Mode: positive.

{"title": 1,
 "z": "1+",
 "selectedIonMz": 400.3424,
 "data": {"57.0705": [5, "C4H9+"],"72.0811": [19, "C4H10N+"],"85.0286": [21, "C4H5O2+"],"100.0758": [100, "C5H10NO+"],"101.0595": [5, "C5H9O2+"],"118.0863": [25, "C5H12NO2+"],"119.0898": 5,"128.9537": 8,"382.3326": [10, "C23H44NO3+"],"400.3413": [9, "precursor"]}}
Ion formula C23H46NO4+; adduct and structure open. Retention time: 381 s.

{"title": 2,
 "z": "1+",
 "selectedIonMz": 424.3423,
 "data": {"60.0812": [14, "C3H10N+"],"69.0702": [8, "C5H9+"],"83.0857": [5, "C6H11+"],"85.0285": [100, "C4H5O2+"],"424.3423": [44, "precursor"]}}
Ion formula C25H46NO4+; adduct and structure open. Class: Fatty Acyls. Retention time: 378 s.

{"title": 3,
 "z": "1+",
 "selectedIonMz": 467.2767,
 "data": {"57.0704": [19, "C4H9+"],"64.9778": 26,"71.0858": [27, "C5H11+"],"85.1012": [16, "C6H13+"],"95.0857": [18, "C7H11+"],"98.9841": [17, "H4O4P+"],"155.0106": [53, "C3H8O5P+"],"194.9354": 25,"262.9232": 42,"313.2730": [100, "C19H37O3+"]}}
Ion formula C22H44O8P+; adduct and structure open. Retention time: 377 s.

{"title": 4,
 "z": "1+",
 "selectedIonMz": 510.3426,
 "data": {"67.0545": 9,"81.0702": [13, "C6H9+"],"95.0856": [13, "C7H11+"],"101.0235": [25, "C4H5O3+"],"109.1014": [8, "C8H13+"],"119.0337": [12, "C4H7O4+"],"337.2732": 18,"338.2772": 14,"357.2793": [100, "C24H37O2+"],"358.2833": 13}}
Level 3: C28H44O7 | [M+NH4]+ | CC(CCC(=O)O)C1CCC2C3C(O)CC4CC(OC(=O)CCC(=O)O)CCC4(C)C3CCC12C or isomer. Retention time: 361 s.

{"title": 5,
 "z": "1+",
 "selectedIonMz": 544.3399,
 "data": {"60.0811": [7, "C3H10N+"],"86.0965": [22, "C5H12N+"],"104.1070": [90, "C5H14NO+"],"124.9999": [6, "C2H6O4P+"],"184.0734": [100, "C5H15NO4P+"],"526.3284": [6, "C28H49NO6P+"],"544.3419": [9, "precursor"]}}
Lipid: LPC 20:4 (C28H50NO7P, [M+H]+). Retention time: 362 s.

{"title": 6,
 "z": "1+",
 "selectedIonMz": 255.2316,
 "data": {"57.0704": [92, "C4H9+"],"69.0702": [98, "C5H9+"],"71.0858": [76, "C5H11+"],"81.0700": [79, "C6H9+"],"83.0857": [100, "C6H11+"],"95.0856": [67, "C7H11+"],"97.1012": [73, "C7H13+"],"135.1168": [72, "C10H15+"],"149.1326": 58,"219.2109": [67, "C16H27+"]}}
Ion formula C16H31O2+; adduct and structure open. Class: Fatty Acyls. Retention time: 367 s.

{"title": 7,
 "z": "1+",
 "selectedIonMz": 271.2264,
 "data": {"57.0704": [35, "C4H9+"],"69.0702": [39, "C5H9+"],"81.0701": [39, "C6H9+"],"83.0857": [32, "C6H11+"],"85.1013": [100, "C6H13+"],"95.0856": [48, "C7H11+"],"97.1013": [42, "C7H13+"],"113.0961": [98, "C7H13O+"],"217.1952": [27, "C16H25+"],"271.2264": [37, "precursor"]}}
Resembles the [M+H-H2O]+ spectrum of 9,10-Dihydroxystearic acid (CCCCCCCCC(O)C(O)CCCCCCCC(=O)O, m/z 299.2581); the precursor differs by -C2H4. Ion formula C16H31O3+. The formula is firmer than the structure. Retention time: 379 s.

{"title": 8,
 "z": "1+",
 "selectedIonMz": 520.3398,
 "data": {"60.0813": [5, "C3H10N+"],"86.0965": [18, "C5H12N+"],"104.1070": [89, "C5H14NO+"],"124.9997": [6, "C2H6O4P+"],"184.0735": [100, "C5H15NO4P+"],"502.3308": [5, "C26H49NO6P+"],"520.3394": [10, "precursor"]}}
[M+H]+ of LPC 18:2, C26H50NO7P (rule-based lipid annotation). Retention time: 362 s.

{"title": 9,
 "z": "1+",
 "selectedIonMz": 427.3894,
 "data": {"72.0447": [4, "C3H6NO+"],"86.0965": [40, "C5H12N+"],"128.1070": [44, "C7H14NO+"],"145.1336": [100, "C7H17N2O+"],"350.3417": [5, "C23H44NO+"],"367.3686": [5, "C23H47N2O+"],"409.3791": [58, "C25H49N2O2+"],"410.3822": 9}}
Ion C25H51N2O3+, likely [M+H]+ of C25H50N2O3; structure open. Retention time: 379 s.
Chance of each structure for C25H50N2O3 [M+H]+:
  0.13 CCCCCCC(O)CCCCCCCCCCC(=O)NCCCCCNC(C)=O (in silico)
  0.87 other

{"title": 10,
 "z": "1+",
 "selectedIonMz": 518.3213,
 "data": {"86.0965": [14, "C5H12N+"],"104.1070": [100, "C5H14NO+"],"146.9818": [14, "C2H5NaO4P+"],"313.2733": [8, "C19H37O3+"],"459.2483": [39, "C21H41NaO7P+"],"460.2511": 5,"518.3218": [11, "precursor"]}}
[M+Na]+ of LPC 16:0, C24H50NO7P; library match, given at the level the spectrum supports. The spectrum gives chain length, not branching or attachment site. Class: lysophosphatidylcholine. Retention time: 375 s.

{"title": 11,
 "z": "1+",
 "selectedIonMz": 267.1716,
 "data": {"90.9768": 25,"98.9842": [100, "H4O4P+"],"155.0473": [10, "C4H12O4P+"],"158.9640": 5}}
[M+H]+ of C12H27O4P: Tributyl phosphate, CCCCOP(=O)(OCCCC)OCCCC. Class: Organic phosphoric acids and derivatives. Retention time: 368 s.
Chance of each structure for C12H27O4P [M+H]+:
  0.93 Tributyl phosphate, CCCCOP(=O)(OCCCC)OCCCC
  0.07 other

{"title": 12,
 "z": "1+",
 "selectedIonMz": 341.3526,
 "data": {"62.0605": [32, "C2H8NO+"],"62.9822": 14,"81.0702": [13, "C6H9+"],"86.0966": [100, "C5H12N+"],"95.0856": [12, "C7H11+"],"262.2529": 16,"323.1955": 23,"324.2890": 16,"324.3263": [20, "C21H42NO+"],"341.3531": [73, "precursor"]}}
Ion C21H45N2O+, likely [M+H]+ of C21H44N2O; structure open. Retention time: 375 s.

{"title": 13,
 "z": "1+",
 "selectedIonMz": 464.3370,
 "data": {"119.0492": [4, "C8H7O+"],"123.0440": [5, "C7H7O2+"],"136.0758": [80, "C8H10NO+"],"147.0441": [4, "C9H7O2+"],"165.0548": [52, "C9H9O3+"],"182.0813": [100, "C9H12NO3+"],"183.0846": 4,"446.3266": [6, "C27H44NO4+"]}}
Ion C27H46NO5+, likely [M+H]+ of C27H45NO5; structure open. Class: Carboxylic acids and derivatives. Retention time: 380 s.

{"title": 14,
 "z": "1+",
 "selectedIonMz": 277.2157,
 "data": {"71.0858": [57, "C5H11+"],"79.0544": [47, "C6H7+"],"81.0701": [59, "C6H9+"],"93.0700": [82, "C7H9+"],"107.0856": [56, "C8H11+"],"121.1011": [56, "C9H13+"],"135.1171": [69, "C10H15+"],"179.1430": [100, "C12H19O+"],"235.1694": [55, "C15H23O2+"],"277.2164": [81, "precursor"]}}
Ion formula C18H29O2+; adduct and structure open. Retention time: 384 s.

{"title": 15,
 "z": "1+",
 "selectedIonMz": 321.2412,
 "data": {"95.0854": [6, "C7H11+"],"109.1008": [4, "C8H13+"],"112.8614": 3,"123.0806": [19, "C8H11O+"],"179.1432": [42, "C12H19O+"],"265.1803": [14, "C16H25O3+"],"296.1709": 3,"303.2303": 5,"321.2422": [100, "precursor"]}}
Ion formula C20H33O3+; adduct and structure open. Retention time: 378 s.

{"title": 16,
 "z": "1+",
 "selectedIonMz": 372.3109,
 "data": {"81.0702": [5, "C6H9+"],"90.0550": [100, "C3H8NO2+"],"90.9768": 22,"354.3037": 12}}
Ion formula C21H42NO4+; adduct and structure open. Class: Carboxylic acids and derivatives. Retention time: 380 s.

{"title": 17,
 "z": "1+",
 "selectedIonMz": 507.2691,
 "data": {"57.0705": [6, "C4H9+"],"71.0859": [8, "C5H11+"],"81.0702": [7, "C6H9+"],"85.1015": [5, "C6H13+"],"104.1070": 39,"176.9924": [46, "C3H7NaO5P+"],"195.0029": [100, "C3H9NaO6P+"],"220.9328": 6,"313.2731": [51, "C19H37O3+"],"507.2695": [78, "precursor"]}}
Lipid LPG 16:0 (C22H45O9P, [M+Na]+); chains and positions are not fixed. Retention time: 377 s.

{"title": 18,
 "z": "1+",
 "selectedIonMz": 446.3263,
 "data": {"119.0493": [7, "C8H7O+"],"123.0440": [8, "C7H7O2+"],"136.0758": [100, "C8H10NO+"],"137.0791": 4,"147.0441": [7, "C9H7O2+"],"165.0548": [67, "C9H9O3+"],"182.0813": [92, "C9H12NO3+"],"183.0848": 4}}
Ion formula C27H44NO4+; adduct and structure open. Class: Carboxylic acids and derivatives. Retention time: 381 s.

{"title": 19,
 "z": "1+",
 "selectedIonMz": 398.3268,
 "data": {"60.0812": [13, "C3H10N+"],"85.0285": [100, "C4H5O2+"],"398.3268": [40, "precursor"]}}
Ion formula C23H44NO4+; adduct and structure open. Class: Fatty Acyls. Retention time: 365 s.

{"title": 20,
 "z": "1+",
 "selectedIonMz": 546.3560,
 "data": {"86.0966": [13, "C5H12N+"],"95.0855": [5, "C7H11+"],"104.1071": [81, "C5H14NO+"],"125.0000": [4, "C2H6O4P+"],"141.0186": [5, "C6H5O4+"],"184.0735": [100, "C5H15NO4P+"],"546.3525": [11, "precursor"]}}
Level 3: LPC 20:3 | C28H52NO7P | [M+H]+. Retention time: 365 s.

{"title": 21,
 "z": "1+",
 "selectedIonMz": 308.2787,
 "data": {"57.0704": [27, "C4H9+"],"71.0858": [24, "C5H11+"],"85.1014": [24, "C6H13+"],"89.0598": 100,"90.9769": 12,"133.0861": 12,"151.0970": [65, "C6H15O4+"],"165.2160": 6,"248.1115": 6,"291.2518": 9}}
Ion C16H38NO4+, likely [M+NH4]+ of C16H34O4; structure open. Class: Organooxygen compounds. Retention time: 372 s.
Chance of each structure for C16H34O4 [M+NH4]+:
  0.49 2-[2-(2-decoxyethoxy)ethoxy]ethanol, CCCCCCCCCCOCCOCCOCCO
  0.14 2-[2-[2-(8-methylnonoxy)ethoxy]ethoxy]ethanol, CC(C)CCCCCCCOCCOCCOCCO
  0.06 2-[2-[2-(3-methylnonoxy)ethoxy]ethoxy]ethanol, CCCCCCC(C)CCOCCOCCOCCO
  0.04 2-[2-[2-(7-methylnonoxy)ethoxy]ethoxy]ethanol, CCC(C)CCCCCCOCCOCCOCCO
  0.27 other

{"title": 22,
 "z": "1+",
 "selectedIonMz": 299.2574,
 "data": {"55.0547": [34, "C4H7+"],"69.0702": [98, "C5H9+"],"81.0700": [46, "C6H9+"],"83.0857": [89, "C6H11+"],"95.0856": [58, "C7H11+"],"97.1012": [100, "C7H13+"],"109.1013": [35, "C8H13+"],"111.1169": [50, "C8H15+"],"245.2263": [44, "C18H29+"],"263.2368": [36, "C18H31O+"]}}
Ion formula C18H35O3+; adduct and structure open. Retention time: 383 s.

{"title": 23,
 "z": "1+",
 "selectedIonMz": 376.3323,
 "data": {"95.0604": [100, "C5H7N2+"],"112.0870": [74, "C5H10N3+"],"317.1783": 5,"335.1883": 15,"376.3329": [83, "precursor"]}}
Ion C23H42N3O+, likely [M+H]+ of C23H41N3O; structure open. Class: Fatty Acyls. Retention time: 378 s.

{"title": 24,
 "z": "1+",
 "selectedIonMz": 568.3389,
 "data": {"73.0288": [5, "C3H5O2+"],"86.0967": [20, "C5H12N+"],"89.0600": 14,"104.1069": [100, "C5H14NO+"],"128.1703": 4,"137.8500": 4,"184.0738": [59, "C5H15NO4P+"],"472.9881": 4,"509.2622": 6,"568.3401": [8, "precursor"]}}
lysophosphatidylcholine; LPC 22:6; C30H50NO7P; [M+H]+. Retention time: 363 s.

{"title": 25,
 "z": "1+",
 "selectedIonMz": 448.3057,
 "data": {"60.0812": [21, "C3H10N+"],"67.0545": [12, "C5H7+"],"76.0396": [27, "C2H6NO2+"],"81.0702": [24, "C6H9+"],"85.0286": [100, "C4H5O2+"],"93.0698": [14, "C7H9+"],"95.0855": [14, "C7H11+"],"137.0597": [21, "C8H9O2+"],"177.0908": [31, "C11H13O2+"],"191.1066": [12, "C12H15O2+"]}}
Ion formula C26H42NO5+; adduct and structure open. Retention time: 377 s.

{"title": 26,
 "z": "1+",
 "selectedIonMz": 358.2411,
 "data": {"69.0703": [33, "C5H9+"],"81.0701": [38, "C6H9+"],"83.0857": [28, "C6H11+"],"90.9769": 28,"95.0854": [43, "C7H11+"],"121.1012": [32, "C9H13+"],"135.1167": [28, "C10H15+"],"140.1435": [43, "C9H18N+"],"164.1431": [30, "C11H18N+"],"310.2377": [100, "C18H32NO3+"]}}
Tentative composition C19H36NO3S+. Retention time: 382 s.

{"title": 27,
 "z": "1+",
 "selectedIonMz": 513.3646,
 "data": {"86.0965": [65, "C5H12N+"],"87.0553": [100, "C3H7N2O+"],"183.1130": [20, "C9H15N2O2+"],"211.2060": [44, "C14H27O+"],"212.0917": [34, "C10H14NO4+"],"229.1181": [29, "C10H17N2O4+"],"240.1345": [25, "C11H18N3O3+"],"240.2324": [36, "C15H30NO+"],"246.1443": [30, "C10H20N3O4+"],"268.2271": [97, "C16H30NO2+"]}}
Ion C26H49N4O6+, likely [M+H]+ of C26H48N4O6; structure open. Class: Carboxylic acids and derivatives. Retention time: 374 s.

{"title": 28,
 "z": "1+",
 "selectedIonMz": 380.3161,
 "data": {"55.0548": [7, "C4H7+"],"72.0811": [100, "C4H10N+"],"81.0702": [7, "C6H9+"],"90.9768": 7,"95.0854": [6, "C7H11+"],"107.9669": 7,"118.0863": [86, "C5H12NO2+"]}}
Ion C23H42NO3+, likely [M+H]+ of C23H41NO3; structure open. Class: Carboxylic acids and derivatives. Retention time: 378 s.

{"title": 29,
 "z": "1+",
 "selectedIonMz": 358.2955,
 "data": {"69.0702": [7, "C5H9+"],"76.0396": [100, "C2H6NO2+"],"81.0700": [9, "C6H9+"],"83.0857": [9, "C6H11+"],"95.0855": [11, "C7H11+"],"121.1012": [12, "C9H13+"],"135.1169": [10, "C10H15+"],"265.2522": [8, "C18H33O+"],"317.2061": 7,"340.2850": [23, "C20H38NO3+"]}}
Ion formula C20H40NO4+; adduct and structure open. Class: Carboxylic acids and derivatives. Retention time: 368 s.

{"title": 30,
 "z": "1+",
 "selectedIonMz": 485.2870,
 "data": {"57.0704": 13,"71.0858": 12,"81.0700": 6,"83.0857": 5,"85.1013": 8,"95.0856": 8,"98.9841": 6,"155.0105": [15, "C3H8O5P+"],"313.2733": [100, "C19H37O3+"],"314.2768": 13}}
Level 3: C22H45O9P | [M+H]+ | LPG 16:0 or isomer. Belongs to lysophosphatidylglycerol. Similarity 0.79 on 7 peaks. Retention time: 376 s.

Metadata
Sample origin: Homo sapiens
Instrument: Q Exactive
Preparation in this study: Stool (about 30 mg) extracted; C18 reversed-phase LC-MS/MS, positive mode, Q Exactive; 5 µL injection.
Material: feces
Clinical group: inflammatory bowel disease
Method: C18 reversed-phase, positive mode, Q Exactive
Dataset: SEED - Hyperbaric
